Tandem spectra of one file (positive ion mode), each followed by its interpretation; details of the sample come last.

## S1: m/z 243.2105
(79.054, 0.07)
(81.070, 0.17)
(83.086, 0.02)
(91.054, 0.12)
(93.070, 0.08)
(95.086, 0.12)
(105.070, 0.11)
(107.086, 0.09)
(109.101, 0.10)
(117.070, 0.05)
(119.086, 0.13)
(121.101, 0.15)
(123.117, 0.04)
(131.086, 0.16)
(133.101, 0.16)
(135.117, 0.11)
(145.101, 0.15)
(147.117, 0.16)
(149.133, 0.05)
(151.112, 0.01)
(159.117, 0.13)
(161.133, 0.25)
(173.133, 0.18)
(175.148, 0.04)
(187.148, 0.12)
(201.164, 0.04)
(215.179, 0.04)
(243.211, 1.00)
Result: Ion formula C18H27+; adduct and structure open. (p = 1.00). Retention 11.1 min.
Peak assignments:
  79.054: C6H7+
  81.070: C6H9+
  83.086: C6H11+
  91.054: C7H7+
  93.070: C7H9+
  95.086: C7H11+
  105.070: C8H9+
  107.086: C8H11+
  109.101: C8H13+
  117.070: C9H9+
  119.086: C9H11+
  121.101: C9H13+
  123.117: C9H15+
  131.086: C10H11+
  133.101: C10H13+
  135.117: C10H15+
  145.101: C11H13+
  147.117: C11H15+
  149.133: C11H17+
  159.117: C12H15+
  161.133: C12H17+
  173.133: C13H17+
  175.148: C13H19+
  187.148: C14H19+
  201.164: C15H21+
  215.179: C16H23+
  243.211: C18H27+ precursor

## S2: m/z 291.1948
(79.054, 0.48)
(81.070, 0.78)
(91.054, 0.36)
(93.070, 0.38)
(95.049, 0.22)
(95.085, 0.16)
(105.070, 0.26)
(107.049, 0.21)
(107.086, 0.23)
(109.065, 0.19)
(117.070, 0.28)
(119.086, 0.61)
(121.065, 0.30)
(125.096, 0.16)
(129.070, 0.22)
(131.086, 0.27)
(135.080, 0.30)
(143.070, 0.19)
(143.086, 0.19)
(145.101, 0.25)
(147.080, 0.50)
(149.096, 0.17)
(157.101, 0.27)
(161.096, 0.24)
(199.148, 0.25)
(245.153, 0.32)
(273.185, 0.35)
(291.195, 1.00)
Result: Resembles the [M+H-H2O]+ spectrum of 12,15-dihydroxy-7-methyl-8-oxabicyclo[11.3.0]hexadeca-2,10-dien-9-one (CC1CCCC=CC2CC(O)CC2C(O)C=CC(=O)O1, m/z 263.1642); the precursor differs by +C2H4. That gives C18H27O3+. Treat the relationship as a lead only. Retention 11.1 min.
Peak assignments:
  79.054: C6H7+
  81.070: C6H9+
  91.054: C7H7+
  93.070: C7H9+
  95.049: C6H7O+
  95.085: C7H11+
  105.070: C8H9+
  107.049: C7H7O+
  107.086: C8H11+
  109.065: C7H9O+
  117.070: C9H9+
  119.086: C9H11+
  121.065: C8H9O+
  129.070: C10H9+
  131.086: C10H11+
  135.080: C9H11O+
  143.086: C11H11+
  145.101: C11H13+
  147.080: C10H11O+
  149.096: C10H13O+
  157.101: C12H13+
  161.096: C11H13O+
  199.148: C15H19+
  245.153: C16H21O2+
  273.185: C18H25O2+
  291.195: C18H27O3+ precursor

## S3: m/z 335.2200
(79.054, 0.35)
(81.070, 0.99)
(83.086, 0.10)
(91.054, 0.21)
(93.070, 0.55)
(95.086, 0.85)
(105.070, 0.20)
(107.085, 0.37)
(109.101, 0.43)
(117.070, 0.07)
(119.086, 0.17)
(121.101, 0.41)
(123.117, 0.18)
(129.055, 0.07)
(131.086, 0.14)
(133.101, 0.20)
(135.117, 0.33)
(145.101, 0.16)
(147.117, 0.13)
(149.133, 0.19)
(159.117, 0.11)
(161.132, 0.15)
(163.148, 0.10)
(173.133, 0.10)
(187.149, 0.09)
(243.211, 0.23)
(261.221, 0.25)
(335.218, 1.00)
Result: Likely formula C18H32O4 ([M+Na]+, ion C18H32NaO4+). (p = 0.92). Retention 11.1 min.
Peak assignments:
  79.054: C6H7+
  81.070: C6H9+
  83.086: C6H11+
  91.054: C7H7+
  93.070: C7H9+
  95.086: C7H11+
  105.070: C8H9+
  107.085: C8H11+
  109.101: C8H13+
  117.070: C9H9+
  119.086: C9H11+
  121.101: C9H13+
  123.117: C9H15+
  129.055: C6H9O3+
  131.086: C10H11+
  133.101: C10H13+
  135.117: C10H15+
  145.101: C11H13+
  147.117: C11H15+
  149.133: C11H17+
  159.117: C12H15+
  161.132: C12H17+
  163.148: C12H19+
  173.133: C13H17+
  243.211: C18H27+
  261.221: C18H29O+
  335.218: C18H32NaO4+ precursor

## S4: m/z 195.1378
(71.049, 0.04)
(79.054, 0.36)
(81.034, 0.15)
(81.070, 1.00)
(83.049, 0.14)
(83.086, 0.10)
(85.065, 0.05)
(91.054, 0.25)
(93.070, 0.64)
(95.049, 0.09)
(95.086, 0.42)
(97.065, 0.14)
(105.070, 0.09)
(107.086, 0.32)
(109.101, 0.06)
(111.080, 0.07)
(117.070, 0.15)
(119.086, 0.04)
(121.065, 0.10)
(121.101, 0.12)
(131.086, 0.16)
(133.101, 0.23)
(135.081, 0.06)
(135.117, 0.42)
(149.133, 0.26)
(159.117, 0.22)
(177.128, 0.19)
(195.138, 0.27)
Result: Ion formula C12H19O2+; adduct and structure open. (p = 1.00). Retention 11.1 min.
Peak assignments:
  71.049: C4H7O+
  79.054: C6H7+
  81.034: C5H5O+
  81.070: C6H9+
  83.049: C5H7O+
  83.086: C6H11+
  85.065: C5H9O+
  91.054: C7H7+
  93.070: C7H9+
  95.049: C6H7O+
  95.086: C7H11+
  97.065: C6H9O+
  105.070: C8H9+
  107.086: C8H11+
  109.101: C8H13+
  111.080: C7H11O+
  117.070: C9H9+
  121.065: C8H9O+
  121.101: C9H13+
  131.086: C10H11+
  133.101: C10H13+
  135.081: C9H11O+
  135.117: C10H15+
  149.133: C11H17+
  159.117: C12H15+
  177.128: C12H17O+
  195.138: C12H19O2+ precursor

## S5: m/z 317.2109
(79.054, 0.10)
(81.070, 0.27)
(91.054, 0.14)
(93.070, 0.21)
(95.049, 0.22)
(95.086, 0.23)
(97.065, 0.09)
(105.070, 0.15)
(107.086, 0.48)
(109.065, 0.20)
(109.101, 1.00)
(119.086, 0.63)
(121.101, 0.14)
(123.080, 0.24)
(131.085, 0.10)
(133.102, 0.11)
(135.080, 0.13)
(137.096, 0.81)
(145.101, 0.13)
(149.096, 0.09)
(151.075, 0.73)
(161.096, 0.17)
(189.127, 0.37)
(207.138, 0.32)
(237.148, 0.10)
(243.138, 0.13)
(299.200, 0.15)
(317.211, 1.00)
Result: Likely formula C20H28O3 ([M+H]+, ion C20H29O3+). (p = 0.80). Retention 11.1 min.
Peak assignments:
  79.054: C6H7+
  81.070: C6H9+
  91.054: C7H7+
  93.070: C7H9+
  95.049: C6H7O+
  95.086: C7H11+
  97.065: C6H9O+
  105.070: C8H9+
  107.086: C8H11+
  109.065: C7H9O+
  109.101: C8H13+
  119.086: C9H11+
  121.101: C9H13+
  123.080: C8H11O+
  131.085: C10H11+
  133.102: C10H13+
  135.080: C9H11O+
  137.096: C9H13O+
  145.101: C11H13+
  149.096: C10H13O+
  151.075: C9H11O2+
  161.096: C11H13O+
  189.127: C13H17O+
  207.138: C13H19O2+
  237.148: C14H21O3+
  243.138: C16H19O2+
  299.200: C20H27O2+
  317.211: C20H29O3+ precursor
Candidates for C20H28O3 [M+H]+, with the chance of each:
  hydroxyretinoate, CC(C=CC1=C(C)C(O)CCC1(C)C)=CC=CC(C)=CC(=O)O (18%)
  CC(C=CC1=C(C)C(=O)C(O)CC1(C)C)=CC=CC(C)=CCO (7%)
  CC(C=CC=C(C)C=CC(=O)C1(C)CC(O)CC1(C)C)=CC=O (5%)
  CC(C=CC=C(C)C=CC12OC1(C)CC(O)CC2(C)C)=CC=O (in silico) (3%)
  other (67%)

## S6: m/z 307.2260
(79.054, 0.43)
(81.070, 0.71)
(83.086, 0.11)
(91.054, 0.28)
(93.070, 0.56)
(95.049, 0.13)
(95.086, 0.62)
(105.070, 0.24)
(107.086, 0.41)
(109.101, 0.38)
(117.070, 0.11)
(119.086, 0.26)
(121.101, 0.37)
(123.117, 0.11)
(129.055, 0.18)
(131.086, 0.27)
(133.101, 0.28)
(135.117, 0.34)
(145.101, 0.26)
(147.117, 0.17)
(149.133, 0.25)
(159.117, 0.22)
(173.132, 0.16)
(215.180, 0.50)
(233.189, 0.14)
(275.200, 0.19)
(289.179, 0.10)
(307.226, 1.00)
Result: Ion formula C19H31O3+; adduct and structure open. (p = 1.00). Retention 11.1 min.
Peak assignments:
  79.054: C6H7+
  81.070: C6H9+
  83.086: C6H11+
  91.054: C7H7+
  93.070: C7H9+
  95.049: C6H7O+
  95.086: C7H11+
  105.070: C8H9+
  107.086: C8H11+
  109.101: C8H13+
  117.070: C9H9+
  119.086: C9H11+
  121.101: C9H13+
  123.117: C9H15+
  129.055: C6H9O3+
  131.086: C10H11+
  133.101: C10H13+
  135.117: C10H15+
  145.101: C11H13+
  147.117: C11H15+
  149.133: C11H17+
  159.117: C12H15+
  173.132: C13H17+
  215.180: C16H23+
  233.189: C16H25O+
  275.200: C18H27O2+
  307.226: C19H31O3+ precursor

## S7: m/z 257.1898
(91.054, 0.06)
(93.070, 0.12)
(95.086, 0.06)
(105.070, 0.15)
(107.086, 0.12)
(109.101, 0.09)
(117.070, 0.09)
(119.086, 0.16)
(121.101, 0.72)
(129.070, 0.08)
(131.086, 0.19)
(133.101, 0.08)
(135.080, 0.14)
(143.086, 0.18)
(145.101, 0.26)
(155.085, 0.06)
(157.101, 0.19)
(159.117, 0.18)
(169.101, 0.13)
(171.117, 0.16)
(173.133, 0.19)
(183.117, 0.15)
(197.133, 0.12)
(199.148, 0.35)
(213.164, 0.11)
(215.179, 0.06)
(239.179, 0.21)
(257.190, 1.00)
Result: Ion formula C18H25O+; adduct and structure open. Class: Prenol lipids. (p = 1.00). Retention 11.1 min.
Peak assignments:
  91.054: C7H7+
  93.070: C7H9+
  95.086: C7H11+
  105.070: C8H9+
  107.086: C8H11+
  109.101: C8H13+
  117.070: C9H9+
  119.086: C9H11+
  121.101: C9H13+
  129.070: C10H9+
  131.086: C10H11+
  133.101: C10H13+
  135.080: C9H11O+
  143.086: C11H11+
  145.101: C11H13+
  155.085: C12H11+
  157.101: C12H13+
  159.117: C12H15+
  169.101: C13H13+
  171.117: C13H15+
  173.133: C13H17+
  183.117: C14H15+
  197.133: C15H17+
  199.148: C15H19+
  213.164: C16H21+
  215.179: C16H23+
  239.179: C18H23+
  257.190: C18H25O+ precursor

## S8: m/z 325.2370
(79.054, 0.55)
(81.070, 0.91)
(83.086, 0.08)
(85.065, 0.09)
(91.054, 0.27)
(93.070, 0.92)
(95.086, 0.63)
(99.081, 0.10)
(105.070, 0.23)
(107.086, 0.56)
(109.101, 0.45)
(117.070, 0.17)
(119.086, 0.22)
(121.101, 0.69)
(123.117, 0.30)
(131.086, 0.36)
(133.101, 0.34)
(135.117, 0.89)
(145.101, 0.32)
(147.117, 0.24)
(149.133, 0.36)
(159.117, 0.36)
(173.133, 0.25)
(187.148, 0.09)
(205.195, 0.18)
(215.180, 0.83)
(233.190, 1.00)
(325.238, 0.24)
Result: Ion formula C19H33O4+; adduct and structure open. (p = 1.00). Retention 11.1 min.
Peak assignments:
  79.054: C6H7+
  81.070: C6H9+
  83.086: C6H11+
  85.065: C5H9O+
  91.054: C7H7+
  93.070: C7H9+
  95.086: C7H11+
  99.081: C6H11O+
  105.070: C8H9+
  107.086: C8H11+
  109.101: C8H13+
  117.070: C9H9+
  119.086: C9H11+
  121.101: C9H13+
  123.117: C9H15+
  131.086: C10H11+
  133.101: C10H13+
  135.117: C10H15+
  145.101: C11H13+
  147.117: C11H15+
  149.133: C11H17+
  159.117: C12H15+
  173.133: C13H17+
  205.195: C15H25+
  215.180: C16H23+
  233.190: C16H25O+
  325.238: C19H33O4+ precursor

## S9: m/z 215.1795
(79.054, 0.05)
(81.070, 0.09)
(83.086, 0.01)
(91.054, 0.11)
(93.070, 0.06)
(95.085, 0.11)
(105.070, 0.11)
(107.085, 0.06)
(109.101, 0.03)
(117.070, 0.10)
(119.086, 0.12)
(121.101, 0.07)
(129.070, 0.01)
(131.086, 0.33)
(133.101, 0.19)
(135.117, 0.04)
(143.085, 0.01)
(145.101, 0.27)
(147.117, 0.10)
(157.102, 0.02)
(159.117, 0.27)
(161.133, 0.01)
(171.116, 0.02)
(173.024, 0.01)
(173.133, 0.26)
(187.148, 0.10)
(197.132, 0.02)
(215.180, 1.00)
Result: Ion formula C16H23+; adduct and structure open. (p = 1.00). Retention 11.2 min.
Peak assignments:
  79.054: C6H7+
  81.070: C6H9+
  91.054: C7H7+
  93.070: C7H9+
  95.085: C7H11+
  105.070: C8H9+
  107.085: C8H11+
  109.101: C8H13+
  117.070: C9H9+
  119.086: C9H11+
  121.101: C9H13+
  131.086: C10H11+
  133.101: C10H13+
  135.117: C10H15+
  145.101: C11H13+
  147.117: C11H15+
  157.102: C12H13+
  159.117: C12H15+
  161.133: C12H17+
  171.116: C13H15+
  173.133: C13H17+
  187.148: C14H19+
  215.180: C16H23+ precursor

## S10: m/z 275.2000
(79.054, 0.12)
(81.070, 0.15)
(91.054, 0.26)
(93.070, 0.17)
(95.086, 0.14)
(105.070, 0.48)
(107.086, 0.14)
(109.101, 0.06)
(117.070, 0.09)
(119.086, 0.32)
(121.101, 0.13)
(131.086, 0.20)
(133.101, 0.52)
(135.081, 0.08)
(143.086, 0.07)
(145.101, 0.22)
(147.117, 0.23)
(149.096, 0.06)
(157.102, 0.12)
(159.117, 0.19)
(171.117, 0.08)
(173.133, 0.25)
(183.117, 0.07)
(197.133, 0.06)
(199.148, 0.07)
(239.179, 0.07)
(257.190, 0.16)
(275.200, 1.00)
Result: Ion formula C18H27O2+; adduct and structure open. Class: Fatty Acyls. May be an in-source fragment. (p = 1.00). Retention 11.2 min.
Peak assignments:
  79.054: C6H7+
  81.070: C6H9+
  91.054: C7H7+
  93.070: C7H9+
  95.086: C7H11+
  105.070: C8H9+
  107.086: C8H11+
  109.101: C8H13+
  117.070: C9H9+
  119.086: C9H11+
  121.101: C9H13+
  131.086: C10H11+
  133.101: C10H13+
  135.081: C9H11O+
  143.086: C11H11+
  145.101: C11H13+
  147.117: C11H15+
  149.096: C10H13O+
  157.102: C12H13+
  159.117: C12H15+
  171.117: C13H15+
  173.133: C13H17+
  197.133: C15H17+
  199.148: C15H19+
  239.179: C18H23+
  257.190: C18H25O+
  275.200: C18H27O2+ precursor

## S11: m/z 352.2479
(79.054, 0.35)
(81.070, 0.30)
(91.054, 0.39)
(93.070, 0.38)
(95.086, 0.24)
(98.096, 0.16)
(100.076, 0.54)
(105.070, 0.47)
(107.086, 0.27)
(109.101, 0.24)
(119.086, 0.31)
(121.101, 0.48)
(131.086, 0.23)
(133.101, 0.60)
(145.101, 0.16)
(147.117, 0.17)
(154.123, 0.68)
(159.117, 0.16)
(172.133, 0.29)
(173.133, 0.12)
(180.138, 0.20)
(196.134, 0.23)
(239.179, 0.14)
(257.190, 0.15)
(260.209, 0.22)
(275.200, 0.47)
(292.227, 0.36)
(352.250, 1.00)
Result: Ion formula probably C20H34NO4+. (p = 0.53). Retention 11.2 min.
Peak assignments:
  79.054: C6H7+
  81.070: C6H9+
  91.054: C7H7+
  93.070: C7H9+
  95.086: C7H11+
  98.096: C6H12N+
  100.076: C5H10NO+
  105.070: C8H9+
  107.086: C8H11+
  109.101: C8H13+
  119.086: C9H11+
  121.101: C9H13+
  131.086: C10H11+
  133.101: C10H13+
  145.101: C11H13+
  147.117: C11H15+
  154.123: C9H16NO+
  159.117: C12H15+
  172.133: C9H18NO2+
  173.133: C13H17+
  180.138: C11H18NO+
  196.134: C11H18NO2+
  239.179: C18H23+
  257.190: C18H25O+
  275.200: C18H27O2+
  292.227: C18H30NO2+
  352.250: C20H34NO4+ precursor

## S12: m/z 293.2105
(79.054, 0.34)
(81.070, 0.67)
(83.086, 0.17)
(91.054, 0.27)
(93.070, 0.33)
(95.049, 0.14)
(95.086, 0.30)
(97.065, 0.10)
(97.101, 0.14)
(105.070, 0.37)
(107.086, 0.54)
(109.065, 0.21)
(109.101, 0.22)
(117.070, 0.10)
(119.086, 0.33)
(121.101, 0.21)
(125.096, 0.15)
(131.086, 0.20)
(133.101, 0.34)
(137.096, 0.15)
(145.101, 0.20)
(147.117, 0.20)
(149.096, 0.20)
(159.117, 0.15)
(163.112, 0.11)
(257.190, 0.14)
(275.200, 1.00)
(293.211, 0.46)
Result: Ion formula C18H29O3+; adduct and structure open. Class: Fatty Acyls. (p = 1.00). Retention 11.2 min.
Peak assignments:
  79.054: C6H7+
  81.070: C6H9+
  83.086: C6H11+
  91.054: C7H7+
  93.070: C7H9+
  95.049: C6H7O+
  95.086: C7H11+
  97.065: C6H9O+
  97.101: C7H13+
  105.070: C8H9+
  107.086: C8H11+
  109.065: C7H9O+
  109.101: C8H13+
  117.070: C9H9+
  119.086: C9H11+
  121.101: C9H13+
  125.096: C8H13O+
  131.086: C10H11+
  133.101: C10H13+
  137.096: C9H13O+
  145.101: C11H13+
  147.117: C11H15+
  149.096: C10H13O+
  159.117: C12H15+
  163.112: C11H15O+
  257.190: C18H25O+
  275.200: C18H27O2+
  293.211: C18H29O3+ precursor

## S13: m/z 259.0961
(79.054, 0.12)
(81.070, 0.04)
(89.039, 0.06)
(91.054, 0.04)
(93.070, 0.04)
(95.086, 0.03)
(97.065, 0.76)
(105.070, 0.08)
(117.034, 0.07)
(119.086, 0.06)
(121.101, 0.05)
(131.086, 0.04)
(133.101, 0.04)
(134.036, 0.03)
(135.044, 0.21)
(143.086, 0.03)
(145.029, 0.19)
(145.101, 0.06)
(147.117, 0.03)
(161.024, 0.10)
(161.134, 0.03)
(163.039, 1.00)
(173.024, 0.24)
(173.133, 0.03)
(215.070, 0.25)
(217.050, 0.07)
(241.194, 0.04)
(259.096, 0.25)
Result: Ion formula C15H15O4+; adduct and structure open. (p = 0.99). Retention 11.2 min.
Peak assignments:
  79.054: C6H7+
  89.039: C7H5+
  91.054: C7H7+
  97.065: C6H9O+
  105.070: C8H9+
  117.034: C8H5O+
  119.086: C9H11+
  135.044: C8H7O2+
  145.029: C9H5O2+
  145.101: C11H13+
  161.024: C9H5O3+
  163.039: C9H7O3+
  215.070: C13H11O3+
  217.050: C12H9O4+
  259.096: C15H15O4+ precursor

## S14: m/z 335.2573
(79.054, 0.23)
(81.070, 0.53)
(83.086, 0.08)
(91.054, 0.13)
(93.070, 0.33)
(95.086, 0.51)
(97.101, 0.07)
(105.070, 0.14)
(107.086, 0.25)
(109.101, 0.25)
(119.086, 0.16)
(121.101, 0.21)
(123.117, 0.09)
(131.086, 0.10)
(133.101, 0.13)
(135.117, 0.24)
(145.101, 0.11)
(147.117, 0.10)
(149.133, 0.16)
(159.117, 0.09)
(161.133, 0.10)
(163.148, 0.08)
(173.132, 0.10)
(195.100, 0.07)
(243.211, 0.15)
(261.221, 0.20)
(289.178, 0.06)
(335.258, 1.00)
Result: Ion formula C21H35O3+; adduct and structure open. (p = 1.00). Retention 11.3 min.
Peak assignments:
  79.054: C6H7+
  81.070: C6H9+
  83.086: C6H11+
  91.054: C7H7+
  93.070: C7H9+
  95.086: C7H11+
  97.101: C7H13+
  105.070: C8H9+
  107.086: C8H11+
  109.101: C8H13+
  119.086: C9H11+
  121.101: C9H13+
  123.117: C9H15+
  131.086: C10H11+
  133.101: C10H13+
  135.117: C10H15+
  145.101: C11H13+
  147.117: C11H15+
  149.133: C11H17+
  159.117: C12H15+
  161.133: C12H17+
  163.148: C12H19+
  173.132: C13H17+
  243.211: C18H27+
  261.221: C18H29O+
  335.258: C21H35O3+ precursor

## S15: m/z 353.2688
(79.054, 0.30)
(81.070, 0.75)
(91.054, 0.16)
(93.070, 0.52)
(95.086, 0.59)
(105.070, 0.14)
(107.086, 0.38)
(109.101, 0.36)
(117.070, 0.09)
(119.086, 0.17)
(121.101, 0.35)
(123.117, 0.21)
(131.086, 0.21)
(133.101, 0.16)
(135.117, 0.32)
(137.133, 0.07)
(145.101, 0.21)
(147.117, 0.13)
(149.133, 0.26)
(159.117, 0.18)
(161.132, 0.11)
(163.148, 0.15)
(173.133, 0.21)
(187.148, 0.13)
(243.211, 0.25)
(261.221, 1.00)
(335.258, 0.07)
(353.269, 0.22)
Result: Ion formula C21H37O4+; adduct and structure open. Class: Fatty Acyls. (p = 1.00). Retention 11.3 min.
Peak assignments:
  79.054: C6H7+
  81.070: C6H9+
  91.054: C7H7+
  93.070: C7H9+
  95.086: C7H11+
  105.070: C8H9+
  107.086: C8H11+
  109.101: C8H13+
  117.070: C9H9+
  119.086: C9H11+
  121.101: C9H13+
  123.117: C9H15+
  131.086: C10H11+
  133.101: C10H13+
  135.117: C10H15+
  137.133: C10H17+
  145.101: C11H13+
  147.117: C11H15+
  149.133: C11H17+
  159.117: C12H15+
  161.132: C12H17+
  163.148: C12H19+
  173.133: C13H17+
  187.148: C14H19+
  243.211: C18H27+
  261.221: C18H29O+
  335.258: C21H35O3+
  353.269: C21H37O4+ precursor

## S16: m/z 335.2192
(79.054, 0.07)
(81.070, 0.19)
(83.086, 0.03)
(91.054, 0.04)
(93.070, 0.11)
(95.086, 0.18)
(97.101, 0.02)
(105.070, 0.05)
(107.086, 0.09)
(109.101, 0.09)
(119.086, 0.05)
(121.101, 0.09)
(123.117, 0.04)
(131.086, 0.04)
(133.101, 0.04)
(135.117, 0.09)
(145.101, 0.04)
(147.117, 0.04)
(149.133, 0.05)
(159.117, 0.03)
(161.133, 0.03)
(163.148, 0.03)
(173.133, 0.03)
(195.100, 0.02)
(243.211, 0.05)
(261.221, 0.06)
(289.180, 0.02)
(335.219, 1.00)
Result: Likely formula C18H32O4 ([M+Na]+, ion C18H32NaO4+). (p = 0.92). Retention 11.3 min.
Peak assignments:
  79.054: C6H7+
  81.070: C6H9+
  83.086: C6H11+
  91.054: C7H7+
  93.070: C7H9+
  95.086: C7H11+
  97.101: C7H13+
  105.070: C8H9+
  107.086: C8H11+
  109.101: C8H13+
  119.086: C9H11+
  121.101: C9H13+
  123.117: C9H15+
  131.086: C10H11+
  133.101: C10H13+
  135.117: C10H15+
  145.101: C11H13+
  147.117: C11H15+
  149.133: C11H17+
  159.117: C12H15+
  161.133: C12H17+
  163.148: C12H19+
  173.133: C13H17+
  195.100: C9H16NaO3+
  243.211: C18H27+
  261.221: C18H29O+
  335.219: C18H32NaO4+ precursor

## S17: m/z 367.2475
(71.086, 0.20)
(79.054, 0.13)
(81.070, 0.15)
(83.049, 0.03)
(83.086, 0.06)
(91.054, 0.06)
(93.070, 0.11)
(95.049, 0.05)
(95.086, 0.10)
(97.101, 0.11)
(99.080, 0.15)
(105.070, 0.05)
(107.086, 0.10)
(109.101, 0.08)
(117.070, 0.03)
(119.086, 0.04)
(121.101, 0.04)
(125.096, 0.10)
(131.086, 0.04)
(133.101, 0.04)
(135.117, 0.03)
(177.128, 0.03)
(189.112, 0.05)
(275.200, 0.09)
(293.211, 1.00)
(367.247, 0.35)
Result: Ion formula C21H35O5+; adduct and structure open. (p = 0.96). Retention 11.3 min.
Peak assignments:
  71.086: C5H11+
  79.054: C6H7+
  81.070: C6H9+
  83.086: C6H11+
  91.054: C7H7+
  93.070: C7H9+
  95.049: C6H7O+
  95.086: C7H11+
  97.101: C7H13+
  99.080: C6H11O+
  105.070: C8H9+
  107.086: C8H11+
  109.101: C8H13+
  119.086: C9H11+
  121.101: C9H13+
  125.096: C8H13O+
  133.101: C10H13+
  189.112: C9H17O4+
  275.200: C18H27O2+
  293.211: C18H29O3+
  367.247: C21H35O5+ precursor

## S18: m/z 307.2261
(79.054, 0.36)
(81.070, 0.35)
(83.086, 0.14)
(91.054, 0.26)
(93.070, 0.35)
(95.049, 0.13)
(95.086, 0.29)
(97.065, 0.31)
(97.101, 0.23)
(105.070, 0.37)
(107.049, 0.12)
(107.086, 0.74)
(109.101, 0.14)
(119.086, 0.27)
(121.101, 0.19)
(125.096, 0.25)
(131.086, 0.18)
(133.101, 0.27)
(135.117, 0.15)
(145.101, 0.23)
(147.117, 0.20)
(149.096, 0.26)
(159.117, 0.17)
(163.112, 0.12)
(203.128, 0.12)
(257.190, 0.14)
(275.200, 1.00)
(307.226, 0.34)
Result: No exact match. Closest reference: FA 18:2;O3 ([M+H-2H2O]+ 293.2111), shifted by +14.0157 (+CH2). Ion formula C19H31O3+. Most simply one more CH2 (methylated form or homolog), position undetermined. Retention 11.3 min.
Peak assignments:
  79.054: C6H7+
  81.070: C6H9+
  83.086: C6H11+
  91.054: C7H7+
  93.070: C7H9+
  95.049: C6H7O+
  95.086: C7H11+
  97.065: C6H9O+
  97.101: C7H13+
  105.070: C8H9+
  107.049: C7H7O+
  107.086: C8H11+
  109.101: C8H13+
  119.086: C9H11+
  121.101: C9H13+
  125.096: C8H13O+
  131.086: C10H11+
  133.101: C10H13+
  135.117: C10H15+
  145.101: C11H13+
  147.117: C11H15+
  149.096: C10H13O+
  159.117: C12H15+
  163.112: C11H15O+
  257.190: C18H25O+
  275.200: C18H27O2+
  307.226: C19H31O3+ precursor

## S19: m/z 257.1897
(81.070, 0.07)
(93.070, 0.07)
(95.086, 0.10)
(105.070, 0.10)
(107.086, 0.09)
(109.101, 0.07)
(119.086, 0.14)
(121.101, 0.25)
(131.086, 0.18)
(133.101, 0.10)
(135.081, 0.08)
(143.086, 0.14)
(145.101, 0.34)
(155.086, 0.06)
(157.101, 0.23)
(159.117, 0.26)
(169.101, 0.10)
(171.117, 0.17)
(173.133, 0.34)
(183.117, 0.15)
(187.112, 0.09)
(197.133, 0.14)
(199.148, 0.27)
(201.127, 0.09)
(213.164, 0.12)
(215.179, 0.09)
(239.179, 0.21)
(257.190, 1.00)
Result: Ion formula C18H25O+; adduct and structure open. Class: Prenol lipids. (p = 1.00). Retention 11.3 min.
Peak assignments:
  81.070: C6H9+
  93.070: C7H9+
  95.086: C7H11+
  105.070: C8H9+
  107.086: C8H11+
  109.101: C8H13+
  119.086: C9H11+
  121.101: C9H13+
  131.086: C10H11+
  133.101: C10H13+
  135.081: C9H11O+
  143.086: C11H11+
  145.101: C11H13+
  155.086: C12H11+
  157.101: C12H13+
  159.117: C12H15+
  169.101: C13H13+
  171.117: C13H15+
  173.133: C13H17+
  183.117: C14H15+
  187.112: C13H15O+
  197.133: C15H17+
  199.148: C15H19+
  201.127: C14H17O+
  213.164: C16H21+
  215.179: C16H23+
  239.179: C18H23+
  257.190: C18H25O+ precursor

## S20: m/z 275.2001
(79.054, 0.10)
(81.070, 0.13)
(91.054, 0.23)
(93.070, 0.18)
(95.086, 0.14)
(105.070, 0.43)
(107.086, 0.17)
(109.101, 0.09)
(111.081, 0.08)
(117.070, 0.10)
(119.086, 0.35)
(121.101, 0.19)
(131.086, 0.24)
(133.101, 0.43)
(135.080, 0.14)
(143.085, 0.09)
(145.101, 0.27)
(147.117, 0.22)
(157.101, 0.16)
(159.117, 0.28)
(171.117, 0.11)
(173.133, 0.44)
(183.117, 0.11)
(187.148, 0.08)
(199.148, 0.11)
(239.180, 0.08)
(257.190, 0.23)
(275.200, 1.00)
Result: Ion formula C18H27O2+; adduct and structure open. Class: Prenol lipids. (p = 1.00). Retention 11.3 min.
Peak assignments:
  79.054: C6H7+
  81.070: C6H9+
  91.054: C7H7+
  93.070: C7H9+
  95.086: C7H11+
  105.070: C8H9+
  107.086: C8H11+
  109.101: C8H13+
  111.081: C7H11O+
  117.070: C9H9+
  119.086: C9H11+
  121.101: C9H13+
  131.086: C10H11+
  133.101: C10H13+
  135.080: C9H11O+
  143.085: C11H11+
  145.101: C11H13+
  147.117: C11H15+
  157.101: C12H13+
  159.117: C12H15+
  171.117: C13H15+
  173.133: C13H17+
  187.148: C14H19+
  199.148: C15H19+
  239.180: C18H23+
  257.190: C18H25O+
  275.200: C18H27O2+ precursor

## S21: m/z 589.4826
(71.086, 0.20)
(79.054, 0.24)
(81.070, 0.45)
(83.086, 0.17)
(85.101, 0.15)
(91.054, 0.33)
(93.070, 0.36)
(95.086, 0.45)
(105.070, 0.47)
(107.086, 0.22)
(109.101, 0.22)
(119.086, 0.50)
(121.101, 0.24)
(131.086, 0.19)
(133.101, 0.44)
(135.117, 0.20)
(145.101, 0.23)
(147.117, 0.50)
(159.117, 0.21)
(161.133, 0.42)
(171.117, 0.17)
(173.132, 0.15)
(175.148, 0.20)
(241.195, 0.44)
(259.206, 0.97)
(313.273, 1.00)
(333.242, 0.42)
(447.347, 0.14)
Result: Likely formula C37H64O5 ([M+H]+, ion C37H65O5+). Class: Glycerolipids. (p = 0.92). Retention 11.4 min.
Peak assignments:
  71.086: C5H11+
  79.054: C6H7+
  81.070: C6H9+
  83.086: C6H11+
  85.101: C6H13+
  91.054: C7H7+
  93.070: C7H9+
  95.086: C7H11+
  105.070: C8H9+
  107.086: C8H11+
  109.101: C8H13+
  119.086: C9H11+
  121.101: C9H13+
  131.086: C10H11+
  133.101: C10H13+
  135.117: C10H15+
  145.101: C11H13+
  147.117: C11H15+
  159.117: C12H15+
  161.133: C12H17+
  171.117: C13H15+
  173.132: C13H17+
  175.148: C13H19+
  241.195: C18H25+
  259.206: C18H27O+
  313.273: C19H37O3+
  333.242: C21H33O3+
  447.347: C28H47O4+

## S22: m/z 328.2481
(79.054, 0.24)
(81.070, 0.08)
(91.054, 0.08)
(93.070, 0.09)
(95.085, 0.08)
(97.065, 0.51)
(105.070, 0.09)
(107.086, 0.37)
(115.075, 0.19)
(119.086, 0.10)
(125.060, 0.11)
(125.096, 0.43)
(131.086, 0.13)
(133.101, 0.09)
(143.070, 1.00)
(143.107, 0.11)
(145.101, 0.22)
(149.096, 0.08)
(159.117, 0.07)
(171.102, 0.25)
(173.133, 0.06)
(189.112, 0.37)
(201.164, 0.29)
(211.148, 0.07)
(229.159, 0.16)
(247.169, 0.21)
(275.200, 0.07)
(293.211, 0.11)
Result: Likely formula C18H30O4 ([M+NH4]+, ion C18H34NO4+). (p = 0.97). Retention 11.4 min.
Peak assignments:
  79.054: C6H7+
  81.070: C6H9+
  91.054: C7H7+
  93.070: C7H9+
  95.085: C7H11+
  97.065: C6H9O+
  105.070: C8H9+
  107.086: C8H11+
  115.075: C6H11O2+
  119.086: C9H11+
  125.060: C7H9O2+
  125.096: C8H13O+
  131.086: C10H11+
  133.101: C10H13+
  143.070: C7H11O3+
  143.107: C8H15O2+
  145.101: C11H13+
  149.096: C10H13O+
  159.117: C12H15+
  171.102: C9H15O3+
  173.133: C13H17+
  189.112: C9H17O4+
  201.164: C15H21+
  211.148: C16H19+
  229.159: C16H21O+
  247.169: C16H23O2+
  275.200: C18H27O2+
  293.211: C18H29O3+

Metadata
Species: Solanum lycopersicum
Acquired on: Q Exactive
Study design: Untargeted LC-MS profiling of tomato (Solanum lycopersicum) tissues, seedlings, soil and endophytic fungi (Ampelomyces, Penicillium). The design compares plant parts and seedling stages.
Sample: method: Scherzo column, positive ESI, Q Exactive; extract: methanol-water (1:1); material: Leaves
Dataset: Tomato Endophyte Positive Mode
Tags: Tomato, Endophyte
